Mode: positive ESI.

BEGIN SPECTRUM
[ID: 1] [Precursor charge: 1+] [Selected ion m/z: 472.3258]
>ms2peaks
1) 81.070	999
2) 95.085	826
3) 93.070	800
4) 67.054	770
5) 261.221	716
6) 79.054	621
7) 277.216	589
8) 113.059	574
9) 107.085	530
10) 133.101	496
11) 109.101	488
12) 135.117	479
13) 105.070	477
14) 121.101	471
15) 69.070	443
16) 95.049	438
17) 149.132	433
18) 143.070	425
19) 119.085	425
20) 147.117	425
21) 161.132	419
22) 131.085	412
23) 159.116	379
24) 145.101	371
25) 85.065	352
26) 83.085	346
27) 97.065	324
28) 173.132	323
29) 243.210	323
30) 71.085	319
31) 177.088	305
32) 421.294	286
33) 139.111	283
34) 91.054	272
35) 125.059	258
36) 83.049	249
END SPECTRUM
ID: Likely formula C25H42O7 ([M+NH4]+, ion C25H46NO7+). (p = 0.85). It comes off at 6.7 min.
Assigned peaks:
  67.054: C5H7+
  69.070: C5H9+
  71.085: C5H11+
  79.054: C6H7+
  81.070: C6H9+
  83.049: C5H7O+
  83.085: C6H11+
  85.065: C5H9O+
  91.054: C7H7+
  93.070: C7H9+
  95.049: C6H7O+
  95.085: C7H11+
  97.065: C6H9O+
  105.070: C8H9+
  107.085: C8H11+
  109.101: C8H13+
  113.059: C6H9O2+
  119.085: C9H11+
  121.101: C9H13+
  125.059: C7H9O2+
  131.085: C10H11+
  133.101: C10H13+
  135.117: C10H15+
  139.111: C9H15O+
  143.070: C7H11O3+
  145.101: C11H13+
  147.117: C11H15+
  149.132: C11H17+
  159.116: C12H15+
  161.132: C12H17+
  173.132: C13H17+
  243.210: C18H27+
  261.221: C18H29O+
  277.216: C18H29O2+

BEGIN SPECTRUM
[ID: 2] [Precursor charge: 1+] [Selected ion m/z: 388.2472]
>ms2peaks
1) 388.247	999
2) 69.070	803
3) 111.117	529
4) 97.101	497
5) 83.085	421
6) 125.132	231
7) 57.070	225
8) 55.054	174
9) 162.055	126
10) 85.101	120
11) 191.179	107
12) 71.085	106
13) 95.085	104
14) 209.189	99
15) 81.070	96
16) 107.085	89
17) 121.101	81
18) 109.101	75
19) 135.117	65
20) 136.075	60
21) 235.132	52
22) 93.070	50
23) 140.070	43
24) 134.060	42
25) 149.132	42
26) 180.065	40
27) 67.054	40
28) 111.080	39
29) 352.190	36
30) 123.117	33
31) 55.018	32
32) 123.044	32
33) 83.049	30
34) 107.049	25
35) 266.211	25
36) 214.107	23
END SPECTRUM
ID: Best ion formula, uncertain: C23H34NO4+. (p = 0.84). It comes off at 6.7 min.
Assigned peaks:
  55.018: C3H3O+
  55.054: C4H7+
  57.070: C4H9+
  67.054: C5H7+
  69.070: C5H9+
  71.085: C5H11+
  81.070: C6H9+
  83.085: C6H11+
  85.101: C6H13+
  93.070: C7H9+
  95.085: C7H11+
  97.101: C7H13+
  107.085: C8H11+
  109.101: C8H13+
  111.080: C7H11O+
  111.117: C8H15+
  121.101: C9H13+
  123.044: C7H7O2+
  123.117: C9H15+
  125.132: C9H17+
  134.060: C8H8NO+
  135.117: C10H15+
  136.075: C8H10NO+
  140.070: C7H10NO2+
  149.132: C11H17+
  162.055: C9H8NO2+
  180.065: C9H10NO3+
  191.179: C14H23+
  209.189: C14H25O+
  235.132: C14H19O3+
  388.247: C23H34NO4+ (precursor)

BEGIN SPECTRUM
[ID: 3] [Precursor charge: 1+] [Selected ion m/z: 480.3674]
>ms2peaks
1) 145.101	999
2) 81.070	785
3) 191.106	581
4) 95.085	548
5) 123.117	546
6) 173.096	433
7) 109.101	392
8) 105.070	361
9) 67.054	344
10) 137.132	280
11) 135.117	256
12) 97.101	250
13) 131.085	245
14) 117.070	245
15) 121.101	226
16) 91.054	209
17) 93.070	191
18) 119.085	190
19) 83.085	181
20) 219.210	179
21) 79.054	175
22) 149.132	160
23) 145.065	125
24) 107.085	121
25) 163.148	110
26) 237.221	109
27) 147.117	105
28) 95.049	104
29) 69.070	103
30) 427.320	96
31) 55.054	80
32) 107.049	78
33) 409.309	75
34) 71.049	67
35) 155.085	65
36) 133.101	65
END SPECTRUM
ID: The ion is C28H50NO5+. (p = 0.97). It comes off at 6.8 min.
Assigned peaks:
  55.054: C4H7+
  67.054: C5H7+
  69.070: C5H9+
  71.049: C4H7O+
  79.054: C6H7+
  81.070: C6H9+
  83.085: C6H11+
  91.054: C7H7+
  93.070: C7H9+
  95.049: C6H7O+
  95.085: C7H11+
  97.101: C7H13+
  105.070: C8H9+
  107.049: C7H7O+
  107.085: C8H11+
  109.101: C8H13+
  117.070: C9H9+
  119.085: C9H11+
  121.101: C9H13+
  123.117: C9H15+
  131.085: C10H11+
  133.101: C10H13+
  135.117: C10H15+
  137.132: C10H17+
  145.065: C10H9O+
  145.101: C11H13+
  147.117: C11H15+
  149.132: C11H17+
  155.085: C12H11+
  163.148: C12H19+
  173.096: C12H13O+
  191.106: C12H15O2+
  219.210: C16H27+
  237.221: C16H29O+
  409.309: C28H41O2+ (H9NO3 lost)
  427.320: C28H43O3+ (2 H2O + NH3 lost)

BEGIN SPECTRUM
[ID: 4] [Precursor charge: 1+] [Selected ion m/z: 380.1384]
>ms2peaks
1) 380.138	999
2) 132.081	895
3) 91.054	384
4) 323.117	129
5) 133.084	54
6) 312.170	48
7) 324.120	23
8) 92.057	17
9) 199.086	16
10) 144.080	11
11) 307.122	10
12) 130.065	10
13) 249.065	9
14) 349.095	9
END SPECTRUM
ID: The ion is C24H18N3O2+. (p = 0.99). It comes off at 7.0 min.
Assigned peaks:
  91.054: C7H7+
  132.081: C9H10N+
  323.117: C22H15N2O+ (C2H3NO lost)
  380.138: C24H18N3O2+ (precursor)

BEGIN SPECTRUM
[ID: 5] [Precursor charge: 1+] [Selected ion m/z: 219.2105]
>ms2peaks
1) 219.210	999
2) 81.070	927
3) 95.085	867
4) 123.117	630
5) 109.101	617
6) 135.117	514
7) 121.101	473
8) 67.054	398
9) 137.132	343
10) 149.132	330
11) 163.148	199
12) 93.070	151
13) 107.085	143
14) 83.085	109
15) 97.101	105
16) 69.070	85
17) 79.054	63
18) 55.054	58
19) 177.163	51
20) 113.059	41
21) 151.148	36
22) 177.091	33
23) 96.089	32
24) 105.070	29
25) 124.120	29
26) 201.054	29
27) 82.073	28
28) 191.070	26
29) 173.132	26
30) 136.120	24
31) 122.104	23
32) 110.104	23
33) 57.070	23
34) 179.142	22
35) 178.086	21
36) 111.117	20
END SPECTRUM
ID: The ion is C16H27+. (p = 0.99). It comes off at 7.0 min.
Assigned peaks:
  55.054: C4H7+
  67.054: C5H7+
  69.070: C5H9+
  79.054: C6H7+
  81.070: C6H9+
  83.085: C6H11+
  93.070: C7H9+
  95.085: C7H11+
  97.101: C7H13+
  107.085: C8H11+
  109.101: C8H13+
  121.101: C9H13+ (C7H14 lost)
  123.117: C9H15+ (C7H12 lost)
  135.117: C10H15+ (C6H12 lost)
  137.132: C10H17+ (C6H10 lost)
  149.132: C11H17+ (C5H10 lost)
  163.148: C12H19+ (C4H8 lost)
  177.163: C13H21+ (C3H6 lost)
  219.210: C16H27+ (precursor)

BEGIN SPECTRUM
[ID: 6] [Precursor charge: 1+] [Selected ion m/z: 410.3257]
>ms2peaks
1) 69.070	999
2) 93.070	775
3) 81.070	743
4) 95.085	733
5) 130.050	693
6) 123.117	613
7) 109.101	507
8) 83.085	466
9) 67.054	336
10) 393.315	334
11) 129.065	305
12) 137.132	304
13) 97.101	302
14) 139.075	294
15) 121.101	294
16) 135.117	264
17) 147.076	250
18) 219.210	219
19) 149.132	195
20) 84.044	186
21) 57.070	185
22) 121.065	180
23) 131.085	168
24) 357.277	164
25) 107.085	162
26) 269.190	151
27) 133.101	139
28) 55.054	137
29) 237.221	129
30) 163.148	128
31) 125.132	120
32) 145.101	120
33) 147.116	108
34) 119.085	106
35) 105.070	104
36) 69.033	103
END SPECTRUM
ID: The ion is C24H44NO4+. (p = 0.99). It comes off at 7.1 min.
Assigned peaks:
  55.054: C4H7+
  57.070: C4H9+
  67.054: C5H7+
  69.033: C4H5O+
  69.070: C5H9+
  81.070: C6H9+
  83.085: C6H11+
  93.070: C7H9+
  95.085: C7H11+
  97.101: C7H13+
  105.070: C8H9+
  107.085: C8H11+
  109.101: C8H13+
  119.085: C9H11+
  121.065: C8H9O+
  121.101: C9H13+
  123.117: C9H15+
  125.132: C9H17+
  131.085: C10H11+
  133.101: C10H13+
  135.117: C10H15+
  137.132: C10H17+
  139.075: C8H11O2+
  145.101: C11H13+
  147.116: C11H15+
  149.132: C11H17+
  163.148: C12H19+
  219.210: C16H27+
  237.221: C16H29O+
  357.277: C24H37O2+ (2 H2O + NH3 lost)

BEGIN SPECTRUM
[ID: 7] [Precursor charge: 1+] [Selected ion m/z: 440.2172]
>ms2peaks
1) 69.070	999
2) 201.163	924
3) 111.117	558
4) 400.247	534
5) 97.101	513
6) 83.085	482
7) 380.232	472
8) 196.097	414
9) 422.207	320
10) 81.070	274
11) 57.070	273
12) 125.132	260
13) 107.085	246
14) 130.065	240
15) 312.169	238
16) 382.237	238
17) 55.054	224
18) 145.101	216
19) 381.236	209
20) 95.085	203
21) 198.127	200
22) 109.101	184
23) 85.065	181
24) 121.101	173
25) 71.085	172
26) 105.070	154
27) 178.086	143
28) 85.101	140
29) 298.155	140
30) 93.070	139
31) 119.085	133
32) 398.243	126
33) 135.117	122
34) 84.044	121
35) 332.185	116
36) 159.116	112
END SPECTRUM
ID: Ion C24H30N3O5+; neutral C24H29N3O5, RDBE 12; structure open. It comes off at 7.2 min.
Assigned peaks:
  55.054: C4H7+
  57.070: C4H9+
  69.070: C5H9+
  71.085: C5H11+
  81.070: C6H9+
  83.085: C6H11+
  84.044: C4H6NO+
  85.065: C5H9O+
  85.101: C6H13+
  93.070: C7H9+
  95.085: C7H11+
  97.101: C7H13+
  105.070: C8H9+
  107.085: C8H11+
  109.101: C8H13+
  111.117: C8H15+
  119.085: C9H11+
  121.101: C9H13+
  125.132: C9H17+
  130.065: C9H8N+
  135.117: C10H15+
  145.101: C11H13+
  159.116: C12H15+
  178.086: C10H12NO2+
  196.097: C10H14NO3+
  198.127: C14H16N+
  201.163: C15H21+
  298.155: C17H20N3O2+
  312.169: C18H22N3O2+
  332.185: C19H26NO4+
  422.207: C24H28N3O4+ (H2O lost)

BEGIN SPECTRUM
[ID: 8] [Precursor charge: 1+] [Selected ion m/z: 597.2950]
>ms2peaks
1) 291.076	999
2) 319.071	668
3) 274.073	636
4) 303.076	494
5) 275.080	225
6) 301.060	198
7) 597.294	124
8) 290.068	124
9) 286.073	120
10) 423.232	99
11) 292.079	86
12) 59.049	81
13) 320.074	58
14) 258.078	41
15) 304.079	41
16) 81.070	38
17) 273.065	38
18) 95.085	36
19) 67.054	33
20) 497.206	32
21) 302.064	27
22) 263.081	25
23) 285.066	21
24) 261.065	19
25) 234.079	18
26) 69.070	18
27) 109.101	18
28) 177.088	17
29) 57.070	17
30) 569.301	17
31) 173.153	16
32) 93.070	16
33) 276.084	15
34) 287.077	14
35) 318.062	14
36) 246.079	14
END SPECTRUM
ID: Unassigned. It comes off at 7.2 min.

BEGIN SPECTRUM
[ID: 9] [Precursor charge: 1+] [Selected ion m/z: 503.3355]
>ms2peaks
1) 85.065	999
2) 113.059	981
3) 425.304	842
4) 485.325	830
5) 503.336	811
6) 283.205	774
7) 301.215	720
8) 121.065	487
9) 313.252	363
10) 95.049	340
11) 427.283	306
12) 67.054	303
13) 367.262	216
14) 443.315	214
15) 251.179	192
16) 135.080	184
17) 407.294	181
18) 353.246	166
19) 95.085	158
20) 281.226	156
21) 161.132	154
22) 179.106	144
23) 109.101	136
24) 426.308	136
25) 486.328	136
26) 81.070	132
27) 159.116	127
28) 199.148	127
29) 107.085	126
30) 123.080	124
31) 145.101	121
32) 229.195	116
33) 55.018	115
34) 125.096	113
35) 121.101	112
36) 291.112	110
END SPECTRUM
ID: The ion is C30H47O6+. (p = 0.99). It comes off at 7.3 min.
Assigned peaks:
  55.018: C3H3O+
  67.054: C5H7+
  81.070: C6H9+
  85.065: C5H9O+
  95.049: C6H7O+
  95.085: C7H11+
  107.085: C8H11+
  109.101: C8H13+
  113.059: C6H9O2+
  121.065: C8H9O+
  121.101: C9H13+
  123.080: C8H11O+
  125.096: C8H13O+
  135.080: C9H11O+
  145.101: C11H13+
  159.116: C12H15+
  161.132: C12H17+
  179.106: C11H15O2+
  199.148: C15H19+
  229.195: C17H25+
  251.179: C19H23+
  281.226: C21H29+
  283.205: C20H27O+
  301.215: C20H29O2+
  313.252: C22H33O+
  353.246: C24H33O2+
  367.262: C25H35O2+
  407.294: C28H39O2+ (C2H8O4 lost)
  425.304: C28H41O3+ (C2H6O3 lost)
  427.283: C27H39O4+ (C3H8O2 lost)
  443.315: C28H43O4+ (C2H4O2 lost)
  485.325: C30H45O5+ (H2O lost)
  503.336: C30H47O6+ (precursor)

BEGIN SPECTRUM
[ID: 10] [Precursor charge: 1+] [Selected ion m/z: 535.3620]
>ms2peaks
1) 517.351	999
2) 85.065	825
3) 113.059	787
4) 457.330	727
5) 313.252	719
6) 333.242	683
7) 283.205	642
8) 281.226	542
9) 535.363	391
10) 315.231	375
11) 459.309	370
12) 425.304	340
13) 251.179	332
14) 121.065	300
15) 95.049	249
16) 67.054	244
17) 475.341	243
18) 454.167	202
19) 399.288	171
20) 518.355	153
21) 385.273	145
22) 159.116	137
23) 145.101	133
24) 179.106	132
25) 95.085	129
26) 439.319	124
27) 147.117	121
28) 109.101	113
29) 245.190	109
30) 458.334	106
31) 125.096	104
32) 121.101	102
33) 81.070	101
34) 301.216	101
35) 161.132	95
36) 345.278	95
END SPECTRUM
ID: The ion is C31H51O7+. (p = 1.00). It comes off at 7.3 min.
Assigned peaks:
  67.054: C5H7+
  81.070: C6H9+
  85.065: C5H9O+
  95.049: C6H7O+
  95.085: C7H11+
  109.101: C8H13+
  113.059: C6H9O2+
  121.065: C8H9O+
  121.101: C9H13+
  125.096: C8H13O+
  145.101: C11H13+
  147.117: C11H15+
  159.116: C12H15+
  161.132: C12H17+
  179.106: C11H15O2+
  245.190: C17H25O+
  251.179: C19H23+
  281.226: C21H29+
  283.205: C20H27O+
  301.216: C20H29O2+
  313.252: C22H33O+
  315.231: C21H31O2+
  333.242: C21H33O3+
  345.278: C23H37O2+
  385.273: C25H37O3+
  399.288: C26H39O3+
  425.304: C28H41O3+
  439.319: C29H43O3+ (C2H8O4 lost)
  457.330: C29H45O4+ (C2H6O3 lost)
  459.309: C28H43O5+ (C3H8O2 lost)
  475.341: C29H47O5+ (C2H4O2 lost)
  517.351: C31H49O6+ (H2O lost)
  535.363: C31H51O7+ (precursor)

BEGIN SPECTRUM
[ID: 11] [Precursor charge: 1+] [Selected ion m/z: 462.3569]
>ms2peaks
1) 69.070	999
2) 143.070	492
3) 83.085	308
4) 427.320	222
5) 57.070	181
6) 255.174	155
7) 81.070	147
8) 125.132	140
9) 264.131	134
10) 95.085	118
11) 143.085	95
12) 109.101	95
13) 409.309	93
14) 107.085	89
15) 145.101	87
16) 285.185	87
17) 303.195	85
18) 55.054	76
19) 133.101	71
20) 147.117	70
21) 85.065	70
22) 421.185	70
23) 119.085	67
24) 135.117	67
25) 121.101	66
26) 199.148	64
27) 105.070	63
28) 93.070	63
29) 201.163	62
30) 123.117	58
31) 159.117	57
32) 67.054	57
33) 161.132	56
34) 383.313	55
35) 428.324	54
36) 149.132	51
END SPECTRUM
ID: The ion is C28H48NO4+. (p = 1.00). It comes off at 7.7 min.
Assigned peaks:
  55.054: C4H7+
  57.070: C4H9+
  67.054: C5H7+
  69.070: C5H9+
  81.070: C6H9+
  83.085: C6H11+
  85.065: C5H9O+
  93.070: C7H9+
  95.085: C7H11+
  105.070: C8H9+
  107.085: C8H11+
  109.101: C8H13+
  119.085: C9H11+
  121.101: C9H13+
  123.117: C9H15+
  125.132: C9H17+
  133.101: C10H13+
  135.117: C10H15+
  143.070: C7H11O3+
  143.085: C11H11+
  145.101: C11H13+
  147.117: C11H15+
  149.132: C11H17+
  159.117: C12H15+
  161.132: C12H17+
  199.148: C15H19+
  201.163: C15H21+
  303.195: C19H27O3+
  409.309: C28H41O2+ (2 H2O + NH3 lost)
  427.320: C28H43O3+ (H2O + NH3 lost)

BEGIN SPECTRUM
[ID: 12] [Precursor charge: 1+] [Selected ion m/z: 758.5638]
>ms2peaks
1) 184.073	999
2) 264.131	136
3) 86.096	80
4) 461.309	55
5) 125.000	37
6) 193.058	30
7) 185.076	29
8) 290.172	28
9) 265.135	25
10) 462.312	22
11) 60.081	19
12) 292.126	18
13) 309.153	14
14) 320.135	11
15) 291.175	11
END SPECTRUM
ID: Lipid PC 34:2 (C42H80NO8P, [M+H]+); chains and positions are not fixed. (p = 0.96). It comes off at 7.8 min.
Assigned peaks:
  86.096: C5H12N+
  184.073: C5H15NO4P+

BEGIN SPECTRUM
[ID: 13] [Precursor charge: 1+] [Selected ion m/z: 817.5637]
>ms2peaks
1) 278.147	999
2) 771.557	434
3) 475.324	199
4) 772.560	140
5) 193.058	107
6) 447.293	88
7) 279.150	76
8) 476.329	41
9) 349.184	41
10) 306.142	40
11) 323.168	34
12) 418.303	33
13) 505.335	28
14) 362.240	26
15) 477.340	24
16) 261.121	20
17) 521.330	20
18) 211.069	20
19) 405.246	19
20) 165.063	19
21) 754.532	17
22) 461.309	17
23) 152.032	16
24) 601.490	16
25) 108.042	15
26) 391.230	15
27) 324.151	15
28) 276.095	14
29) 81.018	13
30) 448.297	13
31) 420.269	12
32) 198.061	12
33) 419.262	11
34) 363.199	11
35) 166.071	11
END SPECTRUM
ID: No confident match or formula. It comes off at 7.9 min.

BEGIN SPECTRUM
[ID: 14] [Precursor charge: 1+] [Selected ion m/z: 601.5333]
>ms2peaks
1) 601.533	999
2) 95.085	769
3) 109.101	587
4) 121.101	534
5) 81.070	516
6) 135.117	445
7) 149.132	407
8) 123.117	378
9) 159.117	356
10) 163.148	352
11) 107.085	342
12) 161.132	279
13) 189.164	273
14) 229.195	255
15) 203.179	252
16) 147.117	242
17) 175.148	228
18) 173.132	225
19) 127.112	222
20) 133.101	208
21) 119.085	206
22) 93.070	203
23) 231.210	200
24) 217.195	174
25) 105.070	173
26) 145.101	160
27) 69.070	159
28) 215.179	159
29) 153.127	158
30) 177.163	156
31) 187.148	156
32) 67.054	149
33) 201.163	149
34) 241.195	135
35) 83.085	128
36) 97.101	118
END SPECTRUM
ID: Formula only (level 4): ion C43H69O+; adduct uncertain. It comes off at 7.9 min.
Assigned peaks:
  67.054: C5H7+
  69.070: C5H9+
  81.070: C6H9+
  83.085: C6H11+
  93.070: C7H9+
  95.085: C7H11+
  97.101: C7H13+
  105.070: C8H9+
  107.085: C8H11+
  109.101: C8H13+
  119.085: C9H11+
  121.101: C9H13+
  123.117: C9H15+
  127.112: C8H15O+
  133.101: C10H13+
  135.117: C10H15+
  145.101: C11H13+
  147.117: C11H15+
  149.132: C11H17+
  153.127: C10H17O+
  159.117: C12H15+
  161.132: C12H17+
  163.148: C12H19+
  173.132: C13H17+
  175.148: C13H19+
  177.163: C13H21+
  187.148: C14H19+
  189.164: C14H21+
  201.163: C15H21+
  203.179: C15H23+
  215.179: C16H23+
  217.195: C16H25+
  229.195: C17H25+
  231.210: C17H27+
  241.195: C18H25+
  601.533: C43H69O+ (precursor)

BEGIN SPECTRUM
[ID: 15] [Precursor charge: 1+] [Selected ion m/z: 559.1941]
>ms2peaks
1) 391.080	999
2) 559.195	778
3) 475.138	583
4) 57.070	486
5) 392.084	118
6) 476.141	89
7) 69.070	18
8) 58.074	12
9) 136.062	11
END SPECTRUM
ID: Unknown. It comes off at 8.0 min.

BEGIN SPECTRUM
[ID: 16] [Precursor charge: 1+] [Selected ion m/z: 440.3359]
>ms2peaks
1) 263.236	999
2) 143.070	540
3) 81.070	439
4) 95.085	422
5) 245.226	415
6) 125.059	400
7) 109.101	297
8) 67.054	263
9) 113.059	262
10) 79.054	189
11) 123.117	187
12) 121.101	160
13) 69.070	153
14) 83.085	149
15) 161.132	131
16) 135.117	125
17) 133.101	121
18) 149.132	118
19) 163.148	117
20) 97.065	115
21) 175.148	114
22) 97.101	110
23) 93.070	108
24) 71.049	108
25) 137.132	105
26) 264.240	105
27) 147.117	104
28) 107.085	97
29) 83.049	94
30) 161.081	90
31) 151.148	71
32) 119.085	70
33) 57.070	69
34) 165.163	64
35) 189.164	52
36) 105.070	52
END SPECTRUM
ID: The ion is C25H46NO5+. (p = 0.98). It comes off at 8.0 min.
Assigned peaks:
  57.070: C4H9+
  67.054: C5H7+
  69.070: C5H9+
  71.049: C4H7O+
  79.054: C6H7+
  81.070: C6H9+
  83.049: C5H7O+
  83.085: C6H11+
  93.070: C7H9+
  95.085: C7H11+
  97.065: C6H9O+
  97.101: C7H13+
  105.070: C8H9+
  107.085: C8H11+
  109.101: C8H13+
  113.059: C6H9O2+
  119.085: C9H11+
  121.101: C9H13+
  123.117: C9H15+
  125.059: C7H9O2+
  133.101: C10H13+
  135.117: C10H15+
  137.132: C10H17+
  143.070: C7H11O3+
  147.117: C11H15+
  149.132: C11H17+
  151.148: C11H19+
  161.081: C7H13O4+
  161.132: C12H17+
  163.148: C12H19+
  165.163: C12H21+
  175.148: C13H19+
  189.164: C14H21+
  245.226: C18H29+
  263.236: C18H31O+

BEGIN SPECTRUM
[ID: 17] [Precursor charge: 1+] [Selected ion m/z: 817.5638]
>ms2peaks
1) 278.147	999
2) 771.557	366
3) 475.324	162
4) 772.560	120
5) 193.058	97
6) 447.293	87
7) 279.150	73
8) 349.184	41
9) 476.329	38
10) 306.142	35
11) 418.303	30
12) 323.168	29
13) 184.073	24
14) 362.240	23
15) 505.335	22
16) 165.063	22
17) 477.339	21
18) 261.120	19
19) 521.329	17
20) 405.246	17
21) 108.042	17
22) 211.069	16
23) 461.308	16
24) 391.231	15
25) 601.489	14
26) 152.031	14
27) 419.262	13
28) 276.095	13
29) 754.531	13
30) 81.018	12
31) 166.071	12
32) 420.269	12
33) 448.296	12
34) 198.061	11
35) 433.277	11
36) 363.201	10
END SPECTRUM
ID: No annotation. It comes off at 8.1 min.

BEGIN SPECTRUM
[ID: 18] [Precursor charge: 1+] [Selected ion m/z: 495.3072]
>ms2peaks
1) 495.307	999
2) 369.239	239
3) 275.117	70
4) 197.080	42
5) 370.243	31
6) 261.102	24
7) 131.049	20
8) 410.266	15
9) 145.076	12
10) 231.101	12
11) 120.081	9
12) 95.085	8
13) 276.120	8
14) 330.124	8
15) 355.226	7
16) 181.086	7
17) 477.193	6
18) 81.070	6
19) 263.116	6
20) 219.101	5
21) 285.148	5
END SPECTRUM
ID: The ion is C29H44NaO5+. Another ion of the same compound would help confirm this. (p = 0.96). It comes off at 8.2 min.
Assigned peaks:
  131.049: C9H7O+
  197.080: C10H13O4+
  231.101: C14H15O3+
  369.239: C22H34NaO3+
  495.307: C29H44NaO5+ (precursor)

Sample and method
Study organism: Alternaria
MS platform: Q Exactive
Preparation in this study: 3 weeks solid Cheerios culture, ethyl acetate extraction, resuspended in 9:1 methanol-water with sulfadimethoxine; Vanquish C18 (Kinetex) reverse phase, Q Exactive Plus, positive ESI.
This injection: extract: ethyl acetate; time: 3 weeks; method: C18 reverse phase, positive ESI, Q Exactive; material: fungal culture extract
Title: Chemical and Genetic Fungal Diversity
MassIVE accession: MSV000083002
